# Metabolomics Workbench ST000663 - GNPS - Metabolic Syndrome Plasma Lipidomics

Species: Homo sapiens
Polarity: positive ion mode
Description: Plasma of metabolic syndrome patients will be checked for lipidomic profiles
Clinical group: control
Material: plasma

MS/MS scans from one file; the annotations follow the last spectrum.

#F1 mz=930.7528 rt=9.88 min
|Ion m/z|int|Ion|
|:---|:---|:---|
|930.7515|100|precursor|
|913.7461|4||
|877.7440|10||
|877.7092|5|C60H93O4+|
|859.7073|7|C56H93NO5+•|
|848.6774|4|C54H90NO6+|
|847.5724|3||
|649.5410|5|C40H73O6+|
|635.5057|7|C42H67O4+|
|631.5218|3||
|629.4853|3||
|609.4901|4|C40H65O4+|
|601.5087|3||
|599.5012|59|C39H67O4+|
|597.4880|64|C39H65O4+|
|595.4818|4||
|595.4628|4||
|585.4773|9|C37H63NO4+•|
|579.5115|5|C40H67O2+|
|557.4517|3||
|548.4872|3|C31H66NO6+|
|525.4583|4||
|503.4152|3||
|335.2583|4|C21H35O3+|
|319.2632|4|C21H35O2+|
|317.2385|3||
|263.2410|4||
|261.2263|4||
#F2 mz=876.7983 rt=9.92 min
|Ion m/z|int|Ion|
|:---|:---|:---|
|876.7925|100|precursor|
|873.8981|2||
|873.7146|1||
|859.7578|3||
|859.6951|6||
|858.7825|4||
|789.6356|8||
|789.6010|2||
|620.4695|2||
|603.5555|2|C36H75O6+|
|603.5265|3||
|596.4496|2||
|577.5090|4|C36H67NO4+•|
|575.5172|2||
|575.4910|4||
|572.4682|2||
|564.4966|3|C35H66NO4+|
|563.4977|3||
|313.2561|3||
|184.0707|4||
|102.1280|39||
|88.1118|2||
|74.1007|1||
|60.0830|1||
#F3 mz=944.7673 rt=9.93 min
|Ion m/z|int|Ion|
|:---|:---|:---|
|944.7653|100|precursor|
|941.7210|1||
|927.7371|10||
|909.7327|1||
|649.5178|2|C43H69O4+|
|647.4995|16||
|645.4871|1||
|625.5185|1|C41H69O4+|
|623.4985|5||
|601.5154|1||
|599.5007|33|C39H67O4+|
|597.4858|3|C39H65O4+|
|337.2716|2||
|311.2371|1|C22H31O+|
|293.2253|1||
|263.2373|1||
#F4 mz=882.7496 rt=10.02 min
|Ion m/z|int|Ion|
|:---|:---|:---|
|882.7482|100|precursor|
|879.9149|1||
|865.7123|20||
|864.8139|2||
|847.7032|2||
|625.5145|1||
|623.5031|1|C41H67O4+|
|611.5020|1|C40H67O4+|
|601.5173|8|C39H69O4+|
|599.5021|4|C39H67O4+|
|597.4872|8|C39H65O4+|
|595.4709|1|C39H63O4+|
|589.5173|3|C38H69O4+|
|587.5022|13|C38H67O4+|
|585.4868|11|C38H65O4+|
|583.4706|3|C38H63O4+|
|573.4880|1|C37H65O4+|
|561.4860|4|C36H65O4+|
|547.4725|1||
|339.2911|1||
|337.2739|1|C21H37O3+|
|325.2736|1|C20H37O3+|
|261.2213|1|C18H29O+|
|243.2107|1||
|199.0866|1||
|198.0844|3||
|197.0810|7|C10H13O4+|
|149.1322|1||
#F5 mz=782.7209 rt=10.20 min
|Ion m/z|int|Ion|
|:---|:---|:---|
|782.7228|100|precursor|
|723.4676|1||
|717.6126|1||
|599.4862|1||
|565.5192|15|C36H69O4+|
|551.5056|8|C35H67O4+|
|551.4844|1||
|537.4855|35|C34H65O4+|
|523.4701|41|C33H63O4+|
|509.4554|55|C32H61O4+|
|496.3254|1||
|495.4709|1||
|495.4419|15|C31H59O4+|
|481.4249|8|C30H57O4+|
|239.2354|1||
|225.2279|1||
|211.2074|1||
|184.0746|21||
#F6 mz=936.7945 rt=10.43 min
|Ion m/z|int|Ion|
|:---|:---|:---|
|936.7975|100|precursor|
|919.8325|1||
|919.7742|6|C60H103O6+|
|918.8657|5||
|854.7401|2|C58H96NO3+|
|854.7147|1||
|649.5134|6||
|639.5440|1||
|639.5306|1||
|637.5191|3|C42H69O4+|
|637.5019|2||
|630.5994|1||
|623.5080|1||
|623.4836|1||
|615.5410|1||
|615.5182|2||
|614.6200|2|C42H80NO+|
|613.5340|1||
|591.5656|1||
|591.5317|19|C38H71O4+|
|589.5167|4|C38H69O4+|
|577.5116|12||
|575.5006|6|C37H67O4+|
|339.2856|1||
|311.2335|1||
|264.2591|1||
|147.1197|1||
|80.0498|1|C5H6N+|
#F7 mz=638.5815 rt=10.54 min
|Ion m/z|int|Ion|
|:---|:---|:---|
|638.5776|32||
|621.3130|31||
|509.1677|6||
|369.3756|33||
|369.3512|100|C27H45+|
|335.1702|3||
|273.2765|2||
|161.1328|8|C12H17+|
#F8 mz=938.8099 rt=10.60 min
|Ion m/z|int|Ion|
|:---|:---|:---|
|938.8121|100|precursor|
|921.7939|3|C60H105O6+|
|921.7623|1||
|920.8554|2||
|856.7327|4|C58H96O4+•|
|665.5463|2||
|653.5517|1|C43H73O4+|
|651.5361|3|C43H71O4+|
|641.5438|1||
|639.5377|4|C42H71O4+|
|629.5611|1||
|627.5264|2||
|625.5226|3|C41H69O4+|
|623.4970|1||
|619.5578|1||
|617.5522|8|C40H73O4+|
|605.5842|1||
|605.5477|5|C39H73O4+|
|603.5383|2||
|593.5516|1|C38H73O4+|
|591.5311|11||
|579.5287|1||
|577.5154|25||
|339.2876|2|C21H39O3+|
|313.2543|1|C22H33O+|
|287.2402|1||
|203.1792|1||
|80.0514|1||
#F9 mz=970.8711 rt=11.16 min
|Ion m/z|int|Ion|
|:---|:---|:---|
|970.8655|100||
|953.8513|1|C62H113O6+|
|953.8221|6||
|937.8213|4||
|937.7867|2||
|905.6479|3||
|863.5365|5||
|845.5588|3||
|845.5242|1||
|791.5579|2||
|699.6140|3|C45H81NO4+•|
|697.6082|6||
|675.6315|3|C44H83O4+|
|673.6116|17|C44H81O4+|
|671.6017|19|C44H79O4+|
|671.5650|5|C43H75O5+|
|669.5829|1|C44H77O4+|
|659.5740|1||
|649.6064|2||
|649.5943|2||
|645.5712|2||
|603.5364|1|C39H71O4+|
|603.5256|3|C38H69NO4+•|
|602.5070|3||
|601.5480|4||
|601.5162|13|C39H69O4+|
|599.4971|7||
|88.1125|1|C5H14N+|
#F10 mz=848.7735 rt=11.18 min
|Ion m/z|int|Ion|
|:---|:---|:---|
|848.7679|100|precursor|
|831.7145|2||
|831.6820|1||
|761.6100|2||
|761.5903|2||
|761.5593|1||
|760.5812|1||
|760.5294|2||
|741.3297|2||
|723.3328|9||
|603.5569|3|C36H75O6+|
|603.5281|10||
|602.5141|2||
|578.5303|2||
|577.5430|2||
|577.5159|19|C37H69O4+|
|575.5013|47|C37H67O4+|
|551.5046|20|C35H67O4+|
|550.4821|3|C34H64NO4+|
|549.5158|3||
|549.4848|47|C35H65O4+|
|471.0611|1||
|313.2800|1||
|265.2535|2|C18H33O+|
|239.2383|1||
|237.2189|1||
|231.1930|1||
|184.0743|3||

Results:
F1 (930.7528): Best ion formula, uncertain: C60H100NO6+.
F2 (876.7983): The ion is C55H106NO6+. Class: Glycerolipids.
F3 (944.7673): The ion is C61H102NO6+. Class: Glycerolipids.
F4 (882.7496): The ion is best explained as C56H100NO6+.
F5 (782.7209): Level 4: C48H96NO6+.
F6 (936.7945): Level 3: TG 57:7 | C60H102O6 | [M+NH4]+. Only the total of carbons and double bonds is known.
F7 (638.5815): cholesteryl ester; CE 16:2; C43H72O2; [M+NH4]+.
F8 (938.8099): Level 3: TG 57:6 | C60H104O6 | [M+NH4]+.
F9 (970.8711): triacylglycerol; TG 59:4; C62H112O6; [M+NH4]+. Sum composition; the individual chains are not resolved.
F10 (848.7735): Best ion formula, uncertain: C53H102NO6+.
